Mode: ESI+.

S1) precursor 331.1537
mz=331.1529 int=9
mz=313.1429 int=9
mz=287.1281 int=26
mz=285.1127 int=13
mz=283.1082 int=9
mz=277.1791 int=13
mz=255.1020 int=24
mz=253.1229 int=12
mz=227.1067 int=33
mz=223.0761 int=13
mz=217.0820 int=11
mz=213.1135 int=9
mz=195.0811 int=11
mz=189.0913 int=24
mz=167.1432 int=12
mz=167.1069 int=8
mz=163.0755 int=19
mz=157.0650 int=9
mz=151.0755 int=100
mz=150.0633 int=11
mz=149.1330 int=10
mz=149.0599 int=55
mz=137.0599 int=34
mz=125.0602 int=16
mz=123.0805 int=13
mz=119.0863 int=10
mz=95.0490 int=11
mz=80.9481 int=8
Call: Composition C19H23O5+; not identified further. Retention 3.3 min.

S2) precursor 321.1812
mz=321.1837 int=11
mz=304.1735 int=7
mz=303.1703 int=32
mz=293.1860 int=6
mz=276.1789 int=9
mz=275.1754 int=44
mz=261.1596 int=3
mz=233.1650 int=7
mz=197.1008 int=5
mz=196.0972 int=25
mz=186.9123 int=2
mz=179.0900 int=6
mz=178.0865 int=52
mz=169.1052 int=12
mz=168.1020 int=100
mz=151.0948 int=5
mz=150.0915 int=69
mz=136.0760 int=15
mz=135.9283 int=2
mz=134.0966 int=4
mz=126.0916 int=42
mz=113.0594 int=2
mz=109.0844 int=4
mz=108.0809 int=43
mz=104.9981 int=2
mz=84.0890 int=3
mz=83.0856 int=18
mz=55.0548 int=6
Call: Ion C17H25N2O4+, likely [M+H]+ of C17H24N2O4; structure open. Retention 3.3 min.

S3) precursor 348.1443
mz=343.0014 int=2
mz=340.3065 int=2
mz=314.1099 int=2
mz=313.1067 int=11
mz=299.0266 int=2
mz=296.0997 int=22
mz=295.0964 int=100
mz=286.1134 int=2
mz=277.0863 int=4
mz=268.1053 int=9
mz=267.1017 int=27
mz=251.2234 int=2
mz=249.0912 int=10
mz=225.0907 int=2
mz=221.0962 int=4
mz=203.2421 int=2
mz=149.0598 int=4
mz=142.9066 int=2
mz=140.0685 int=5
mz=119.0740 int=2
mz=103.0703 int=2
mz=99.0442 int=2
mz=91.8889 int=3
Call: Ion C18H22NO6+, likely [M+NH4]+ of C18H18O6; structure open. Retention 3.2 min.

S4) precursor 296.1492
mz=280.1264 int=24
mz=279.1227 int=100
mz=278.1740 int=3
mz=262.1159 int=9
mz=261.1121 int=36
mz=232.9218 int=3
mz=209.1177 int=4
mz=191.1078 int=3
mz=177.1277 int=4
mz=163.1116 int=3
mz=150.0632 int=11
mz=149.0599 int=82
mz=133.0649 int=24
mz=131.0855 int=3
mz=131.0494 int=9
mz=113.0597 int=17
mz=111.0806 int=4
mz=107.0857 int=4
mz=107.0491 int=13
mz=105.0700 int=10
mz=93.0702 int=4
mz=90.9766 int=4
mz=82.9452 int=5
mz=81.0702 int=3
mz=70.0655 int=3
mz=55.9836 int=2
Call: Ion C15H22NO5+, likely [M+NH4]+ of C15H18O5; structure open. Retention 3.5 min.

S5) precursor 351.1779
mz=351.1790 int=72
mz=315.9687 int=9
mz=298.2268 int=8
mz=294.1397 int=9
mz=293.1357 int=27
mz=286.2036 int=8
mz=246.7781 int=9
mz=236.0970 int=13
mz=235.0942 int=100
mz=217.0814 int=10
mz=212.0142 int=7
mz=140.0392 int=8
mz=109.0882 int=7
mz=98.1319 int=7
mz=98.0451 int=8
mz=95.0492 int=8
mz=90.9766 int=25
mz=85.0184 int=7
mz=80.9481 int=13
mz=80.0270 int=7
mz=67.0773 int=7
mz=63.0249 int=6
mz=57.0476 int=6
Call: Composition C17H28NaO6+; not identified further. Retention 3.3 min.

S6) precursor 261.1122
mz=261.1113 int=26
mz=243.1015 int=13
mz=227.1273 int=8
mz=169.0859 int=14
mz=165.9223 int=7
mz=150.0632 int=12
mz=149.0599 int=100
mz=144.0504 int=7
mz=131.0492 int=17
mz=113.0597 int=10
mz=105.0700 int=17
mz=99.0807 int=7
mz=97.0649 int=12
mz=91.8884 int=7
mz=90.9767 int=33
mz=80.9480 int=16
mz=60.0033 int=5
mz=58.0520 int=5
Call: Composition C15H17O4+; not identified further. Retention 3.5 min.

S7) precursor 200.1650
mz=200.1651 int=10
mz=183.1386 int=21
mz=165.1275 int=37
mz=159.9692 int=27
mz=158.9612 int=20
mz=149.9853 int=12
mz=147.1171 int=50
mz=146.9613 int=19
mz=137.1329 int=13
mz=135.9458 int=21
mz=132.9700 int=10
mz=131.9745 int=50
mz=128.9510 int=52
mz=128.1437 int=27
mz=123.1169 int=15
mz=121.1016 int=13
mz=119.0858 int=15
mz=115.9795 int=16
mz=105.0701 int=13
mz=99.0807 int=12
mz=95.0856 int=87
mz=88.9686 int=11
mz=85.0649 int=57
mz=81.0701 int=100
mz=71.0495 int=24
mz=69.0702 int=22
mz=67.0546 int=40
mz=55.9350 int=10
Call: Composition C11H22NO2+; not identified further. Retention 3.5 min.

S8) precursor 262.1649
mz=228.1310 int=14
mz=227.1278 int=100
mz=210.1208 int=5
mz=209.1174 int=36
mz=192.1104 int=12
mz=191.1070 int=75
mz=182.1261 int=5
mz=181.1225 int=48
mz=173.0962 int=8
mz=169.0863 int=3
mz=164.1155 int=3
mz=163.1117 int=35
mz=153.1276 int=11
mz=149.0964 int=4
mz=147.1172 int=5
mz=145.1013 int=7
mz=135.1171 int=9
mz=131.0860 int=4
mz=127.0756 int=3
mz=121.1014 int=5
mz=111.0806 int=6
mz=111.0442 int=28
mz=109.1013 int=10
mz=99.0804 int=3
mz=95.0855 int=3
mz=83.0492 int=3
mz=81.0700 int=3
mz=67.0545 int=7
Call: Ion C12H24NO5+, likely [M+NH4]+ of C12H20O5; structure open. Retention 3.2 min.
Ranked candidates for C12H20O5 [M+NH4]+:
- 4-Oxododecanedioic acid, O=C(O)CCCCCCCC(=O)CCC(=O)O 0.30
- 6-Oxododecanedioic acid, O=C(O)CCCCCC(=O)CCCCC(=O)O 0.04
- something else 0.66
